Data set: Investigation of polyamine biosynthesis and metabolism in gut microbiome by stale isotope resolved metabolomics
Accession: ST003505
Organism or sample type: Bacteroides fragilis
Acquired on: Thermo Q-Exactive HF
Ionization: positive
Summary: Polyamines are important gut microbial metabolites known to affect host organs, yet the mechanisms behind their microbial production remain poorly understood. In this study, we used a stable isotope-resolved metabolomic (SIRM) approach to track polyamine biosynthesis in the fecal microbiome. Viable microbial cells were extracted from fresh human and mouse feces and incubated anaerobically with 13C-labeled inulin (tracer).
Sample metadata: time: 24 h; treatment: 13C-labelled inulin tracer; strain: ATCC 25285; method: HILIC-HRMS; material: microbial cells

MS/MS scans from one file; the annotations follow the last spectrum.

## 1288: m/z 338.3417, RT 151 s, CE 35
55.0551 = 34 = C4H7+; 57.0707 = 57 = C4H9+; 67.0550 = 20 = C5H7+; 69.0707 = 79 = C5H9+; 71.0863 = 39 = C5H11+; 81.0706 = 52 = C6H9+; 83.0862 = 100 = C6H11+; 85.1018 = 23 = C6H13+; 93.0705 = 24 = C7H9+; 95.0861 = 57 = C7H11+; 97.0654 = 24 = C6H9O+; 97.1018 = 92 = C7H13+; 100.0762 = 35 = C5H10NO+; 107.0860 = 23 = C8H11+; 109.1016 = 42 = C8H13+; 111.0809 = 28 = C7H11O+; 111.1173 = 42 = C8H15+; 114.0918 = 34 = C6H12NO+; 121.1016 = 40 = C9H13+; 123.1172 = 21 = C9H15+; 125.0964 = 23 = C8H13O+; 128.1073 = 27 = C7H14NO+; 135.1171 = 52 = C10H15+; 149.1327 = 37 = C11H17+; 163.1483 = 22 = C12H19+; 303.3048 = 56 = C22H39+; 321.3154 = 50 = C22H41O+; 338.3419 = 98 = precursor
## 1296: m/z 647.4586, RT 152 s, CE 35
57.0707 = 48 = C4H9+; 70.0659 = 8; 71.9381 = 3; 91.0549 = 7 = C7H7+; 105.0704 = 4 = C8H9+; 133.1015 = 7 = C10H13+; 147.1171 = 89 = C11H15+; 148.1204 = 5; 161.1326 = 8 = C12H17+; 189.1639 = 13 = C14H21+; 235.0522 = 65 = C12H12O3P+; 236.0554 = 4; 273.1041 = 3; 291.1147 = 86 = C16H20O3P+; 292.1180 = 5; 329.1671 = 9; 347.1774 = 71 = C20H28O3P+; 348.1814 = 7; 367.1467 = 5 = C22H24O3P+; 385.2292 = 16; 403.2404 = 7 = C24H36O3P+; 423.2090 = 4 = C26H32O3P+; 441.2921 = 56; 442.2961 = 9; 591.3970 = 6 = C38H56O3P+; 647.4591 = 100 = precursor
## 1300: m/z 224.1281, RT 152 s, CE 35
56.0503 = 2; 58.0660 = 8 = C3H8N+; 60.0816 = 4 = C3H10N+; 70.0658 = 3 = C4H8N+; 76.0224 = 2; 79.0550 = 9 = C6H7+; 84.0814 = 3 = C5H10N+; 91.0550 = 3 = C7H7+; 93.0705 = 34 = C7H9+; 95.0609 = 3; 102.0555 = 2; 104.0534 = 2; 110.0717 = 9; 119.0494 = 4 = C8H7O+; 120.0811 = 7 = C8H10N+; 121.0652 = 29 = C8H9O+; 122.0274 = 5; 122.0715 = 5; 136.0759 = 3 = C8H10NO+; 149.0236 = 14; 165.0549 = 58 = C9H9O3+; 166.0869 = 2; 177.1102 = 2; 178.0529 = 2; 178.1343 = 2; 179.1188 = 2; 182.0483 = 2; 224.1284 = 100 = precursor
## 1312: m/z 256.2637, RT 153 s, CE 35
57.0707 = 3 = C4H9+; 69.0706 = 1 = C5H9+; 71.0863 = 1 = C5H11+; 72.0814 = 1; 74.0608 = 2 = C3H8NO+; 81.0705 = 1 = C6H9+; 83.0861 = 1 = C6H11+; 85.1017 = 1 = C6H13+; 88.0763 = 10 = C4H10NO+; 97.1017 = 1 = C7H13+; 100.0763 = 1 = C5H10NO+; 102.0919 = 6 = C5H12NO+; 110.0718 = 1; 116.1074 = 2 = C6H14NO+; 130.1228 = 1 = C7H16NO+; 212.0953 = 1; 256.2636 = 100 = precursor
## 1313: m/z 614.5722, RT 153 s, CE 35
55.0552 = 9 = C4H7+; 57.0344 = 8 = C3H5O+; 57.0707 = 49 = C4H9+; 67.0551 = 17 = C5H7+; 69.0707 = 14 = C5H9+; 70.0659 = 46; 71.0863 = 48 = C5H11+; 81.0707 = 26 = C6H9+; 83.0862 = 18 = C6H11+; 85.1019 = 28 = C6H13+; 86.0607 = 12; 86.0971 = 11; 95.0862 = 46 = C7H11+; 97.1017 = 12 = C7H13+; 109.1018 = 22 = C8H13+; 111.1173 = 9 = C8H15+; 123.1173 = 16 = C9H15+; 127.0870 = 8; 129.1025 = 11; 155.0819 = 13; 189.0874 = 10; 247.1120 = 14; 304.8758 = 9; 313.2739 = 100 = C19H37O3+; 314.2775 = 10; 341.3056 = 96 = C21H41O3+; 342.3089 = 9; 579.5353 = 62 = C37H71O4+
## 1325: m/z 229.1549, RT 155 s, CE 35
55.0551 = 3; 67.0550 = 5 = C5H7+; 69.0707 = 4; 70.0659 = 100 = C4H8N+; 72.0816 = 15 = C4H10N+; 81.0705 = 7 = C6H9+; 83.0862 = 4 = C6H11+; 84.0451 = 15 = C4H6NO+; 86.0971 = 27 = C5H12N+; 95.0862 = 17 = C7H11+; 97.1018 = 4; 109.1017 = 8 = C8H13+; 116.0711 = 47 = C5H10NO2+; 118.0867 = 10 = C5H12NO2+; 125.0715 = 4; 126.0554 = 4; 159.0768 = 4 = C6H11N2O3+; 175.1486 = 9; 181.0974 = 30 = C9H13N2O2+; 183.1133 = 21 = C9H15N2O2+; 184.0430 = 21; 184.1085 = 7; 211.1082 = 4; 212.0380 = 4; 229.1551 = 32 = precursor
## 1332: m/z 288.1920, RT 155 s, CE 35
55.0552 = 5 = C4H7+; 70.0659 = 18 = C4H8N+; 72.0815 = 100 = C4H10N+; 84.0451 = 5 = C4H6NO+; 84.0814 = 10 = C5H10N+; 86.0971 = 29 = C5H12N+; 100.0760 = 6 = C5H10NO+; 106.0868 = 6 = C4H12NO2+; 110.0718 = 5 = C5H8N3+; 118.0864 = 5 = C5H12NO2+; 123.1171 = 6 = C9H15+; 127.0871 = 5 = C6H11N2O+; 128.0902 = 6; 128.1074 = 5 = C7H14NO+; 129.1024 = 17 = C6H13N2O+; 130.0864 = 9 = C6H12NO2+; 143.1181 = 11 = C7H15N2O+; 171.1131 = 6 = C8H15N2O2+; 171.1494 = 63 = C9H19N2O+; 172.1524 = 5; 185.1652 = 8 = C10H21N2O+; 189.1236 = 17 = C8H17N2O3+; 199.1439 = 8 = C10H19N2O2+; 202.1076 = 6 = C9H16NO4+; 202.9379 = 13; 257.2668 = 5; 269.2666 = 7; 270.2703 = 5
## 1334: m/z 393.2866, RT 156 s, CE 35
57.0707 = 4; 70.0659 = 6 = C4H8N+; 72.0816 = 5 = C4H10N+; 81.0706 = 5 = C6H9+; 84.0816 = 4 = C5H10N+; 86.0971 = 4 = C5H12N+; 120.0812 = 5 = C8H10N+; 123.1173 = 6 = C9H15+; 145.0497 = 4; 149.0236 = 6 = C8H5O3+; 150.0269 = 5; 150.0920 = 4; 202.1073 = 10; 209.1290 = 4; 216.1236 = 4; 292.2017 = 5; 293.1864 = 8 = C16H25N2O3+; 302.1869 = 7; 309.1812 = 16; 357.2028 = 3; 376.2598 = 100 = C21H34N3O3+; 377.2632 = 10
## 1339: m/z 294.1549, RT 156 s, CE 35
57.0708 = 17 = C4H9+; 70.0659 = 22 = C4H8N+; 72.0815 = 12 = C4H10N+; 81.0706 = 23 = C6H9+; 84.0815 = 19 = C5H10N+; 86.0971 = 46 = C5H12N+; 88.0400 = 16 = C3H6NO2+; 95.0862 = 16 = C7H11+; 102.0919 = 25 = C5H12NO+; 120.0812 = 42 = C8H10N+; 123.1173 = 47 = C9H15+; 130.0500 = 15 = C5H8NO3+; 132.1022 = 13 = C6H14NO2+; 136.0760 = 12 = C8H10NO+; 143.0581 = 10; 143.0944 = 18; 144.1027 = 13 = C7H14NO2+; 145.0500 = 28 = C6H9O4+; 149.0234 = 41 = C8H5O3+; 184.1336 = 12 = C10H18NO2+; 202.1073 = 48 = C9H16NO4+; 212.1285 = 20 = C11H18NO3+; 216.1236 = 10 = C10H18NO4+; 227.1388 = 11; 230.1390 = 100 = C11H20NO4+; 248.1493 = 22 = C11H22NO5+; 258.1340 = 91 = C12H20NO5+; 276.1449 = 93 = C12H22NO6+
## 1343: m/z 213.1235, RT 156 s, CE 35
70.0659 = 100 = C4H8N+; 72.0815 = 9 = C4H10N+; 86.0971 = 3; 90.0920 = 17 = C4H12NO+; 110.0717 = 22; 116.0710 = 34 = C5H10NO2+; 123.0114 = 19; 125.0712 = 4 = C6H9N2O+; 156.0770 = 5; 166.0977 = 17; 167.1008 = 4; 168.0694 = 9; 184.1083 = 5; 195.0763 = 8; 213.1235 = 56 = precursor
## 1344: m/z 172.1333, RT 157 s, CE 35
55.0552 = 4; 59.0500 = 4 = C3H7O+; 67.0550 = 41 = C5H7+; 70.0659 = 63 = C4H8N+; 72.0452 = 4; 72.0815 = 7 = C4H10N+; 81.0706 = 5 = C6H9+; 83.0862 = 8 = C6H11+; 85.0654 = 3; 89.0716 = 8; 93.0705 = 4; 95.0860 = 5 = C7H11+; 98.0608 = 3; 109.1016 = 100 = C8H13+; 110.1050 = 4; 111.0809 = 3; 116.0710 = 72 = C5H10NO2+; 119.0858 = 7 = C9H11+; 125.1077 = 35; 126.0553 = 13; 126.1110 = 5; 127.0871 = 7; 130.0501 = 4; 137.0964 = 6 = C9H13O+; 155.1070 = 19 = C9H15O2+; 172.1334 = 4 = precursor
## 1350: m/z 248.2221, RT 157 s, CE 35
57.0707 = 6 = C4H9+; 70.0659 = 8 = C4H8N+; 72.0814 = 7 = C4H10N+; 74.0608 = 7 = C3H8NO+; 84.0451 = 4; 86.0972 = 3; 88.0764 = 11 = C4H10NO+; 102.0558 = 3; 106.0868 = 100 = C4H12NO2+; 120.0660 = 4 = C4H10NO3+; 121.1014 = 3; 130.0503 = 8; 146.0274 = 3; 147.0767 = 7; 148.0605 = 4; 170.0446 = 3; 225.0434 = 20; 248.2225 = 8 = precursor

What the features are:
1288 (338.3417): The ion is C22H44NO+. Likely class: Fatty Acyls. Estimated probability 1.00.
1296 (647.4586): C42H64O3P+; most likely C42H63O3P as [M+H]+. No structure assigned. Likely class: Benzene and substituted derivatives. Estimated probability 0.95.
Structure candidates for C42H63O3P [M+H]+, most likely first: Irgafos 168, CC(C)(C)c1ccc(OP(Oc2ccc(C(C)(C)C)cc2C(C)(C)C)Oc2ccc(C(C)(C)C)cc2C(C)(C)C)c(C(C)(C)C)c1 0.30 | tris(3,5-ditert-butylphenyl) phosphite, CC(C)(C)c1cc(OP(Oc2cc(C(C)(C)C)cc(C(C)(C)C)c2)Oc2cc(C(C)(C)C)cc(C(C)(C)C)c2)cc(C(C)(C)C)c1 0.07 | other 0.63
1300 (224.1281): The ion is C12H18NO3+.
1312 (256.2637): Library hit: Palmitamide; C16H33NO; [M+H]+; CCCCCCCCCCCCCCCC(N)=O. Branching and double-bond position are not determined by this spectrum. Class: Lipids and lipid-like molecules > Fatty Acyls.
1313 (614.5722): The ion is C37H76NO5+. Likely class: Glycerolipids. Estimated probability 0.99.
1325 (229.1549): The ion is C11H21N2O3+. Likely class: Carboxylic acids and derivatives. Estimated probability 1.00.
1332 (288.1920): C13H26N3O4+; most likely C13H25N3O4 as [M+H]+. No structure assigned. Estimated probability 0.94.
Structure candidates for C13H25N3O4 [M+H]+, most likely first: Val-Val-Ala, CC(NC(=O)C(NC(=O)C(N)C(C)C)C(C)C)C(=O)O 0.27 | Val-Ala-Val, CC(NC(=O)C(N)C(C)C)C(=O)NC(C(=O)O)C(C)C 0.07 | other 0.66
1334 (393.2866): Ion formula probably C21H37N4O3+. Estimated probability 0.63.
1339 (294.1549): C12H24NO7+; most likely C12H23NO7 as [M+H]+. No structure assigned. Estimated probability 0.97.
Structure candidates for C12H23NO7 [M+H]+, most likely first: CC(C)CC(NC(C=O)C(O)C(O)C(O)CO)C(=O)O 0.08 | CCC(C)C(NC(C=O)C(O)C(O)C(O)CO)C(=O)O (in silico) 0.05 | other 0.87
1343 (213.1235): C10H17N2O3+; most likely C10H16N2O3 as [M+H]+. No structure assigned. Estimated probability 0.97.
Structure candidates for C10H16N2O3 [M+H]+, most likely first: Pro-Pro, O=C(O)C1CCCN1C(=O)C1CCCN1 0.44 | other 0.56
1344 (172.1333): The ion is C9H18NO2+. Estimated probability 0.99.
1350 (248.2221): The ion is C13H30NO3+.
